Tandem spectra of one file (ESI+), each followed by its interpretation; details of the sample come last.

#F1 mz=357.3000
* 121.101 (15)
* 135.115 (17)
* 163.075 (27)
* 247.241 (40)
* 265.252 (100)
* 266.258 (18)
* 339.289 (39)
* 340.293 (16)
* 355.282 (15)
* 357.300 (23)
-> Likely formula C21H40O4 ([M+H]+, ion C21H41O4+). Likely class: Glycerolipids. Retention 7.5 min.
Fragment ions: 121.101: C9H13+; 247.241: C18H31+ (loss of C3H10O4); 265.252: C18H33O+ (loss of C3H8O3); 339.289: C21H39O3+ (loss of H2O); 357.300: C21H41O4+ precursor

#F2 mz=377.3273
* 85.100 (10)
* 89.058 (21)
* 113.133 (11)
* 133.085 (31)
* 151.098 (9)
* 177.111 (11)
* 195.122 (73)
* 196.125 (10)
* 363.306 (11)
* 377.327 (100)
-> Likely formula C21H44O5 ([M+H]+, ion C21H45O5+). Likely class: Organooxygen compounds. Retention 6.8 min.
Fragment ions: 113.133: C8H17+; 195.122: C8H19O5+ (loss of C13H26); 377.327: C21H45O5+ precursor
Structure candidates for C21H44O5 [M+H]+, most likely first: 2-[2-[2-(2-tridecoxyethoxy)ethoxy]ethoxy]ethanol, CCCCCCCCCCCCCOCCOCCOCCOCCO (0.43); 2-[2-[2-[2-(11-methyldodecoxy)ethoxy]ethoxy]ethoxy]ethanol, CC(C)CCCCCCCCCCOCCOCCOCCOCCO (0.05); none of these (0.52)

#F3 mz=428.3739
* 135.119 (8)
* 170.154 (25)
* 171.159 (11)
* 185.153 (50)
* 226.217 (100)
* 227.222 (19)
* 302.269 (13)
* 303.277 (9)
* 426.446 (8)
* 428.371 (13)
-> The ion is C25H50NO4+. Retention 8.1 min.
Fragment ions: 170.154: C10H20NO+; 185.153: C11H21O2+; 226.217: C14H28NO+; 302.269: C17H36NO3+ (loss of C8H14O); 428.371: C25H50NO4+ precursor

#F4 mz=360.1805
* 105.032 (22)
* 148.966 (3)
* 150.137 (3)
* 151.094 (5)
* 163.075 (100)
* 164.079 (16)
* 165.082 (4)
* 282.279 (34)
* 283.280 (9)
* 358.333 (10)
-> The ion is C20H26NO5+. Likely class: Benzene and substituted derivatives. Retention 7.2 min.
Fragment ions: 163.075: C10H11O2+ (loss of C10H15NO3)

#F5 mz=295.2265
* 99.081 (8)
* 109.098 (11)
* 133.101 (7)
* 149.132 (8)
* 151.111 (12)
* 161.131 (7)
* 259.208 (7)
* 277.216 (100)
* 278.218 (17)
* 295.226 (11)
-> The ion is C18H31O3+. Retention 6.2 min.
Fragment ions: 99.081: C6H11O+ (loss of C12H20O2); 133.101: C10H13+ (loss of C8H18O3); 149.132: C11H17+ (loss of C7H14O3); 151.111: C10H15O+ (loss of C8H16O2); 161.131: C12H17+ (loss of C6H14O3); 277.216: C18H29O2+ (loss of H2O); 295.226: C18H31O3+ precursor

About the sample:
Species: Homo sapiens
Mass spectrometer: maXis
Preparation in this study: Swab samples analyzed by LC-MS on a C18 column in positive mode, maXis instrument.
Method: C18 column, positive mode, maXis
Material: skin swab, ear
Data set: Surferbiome London
MassIVE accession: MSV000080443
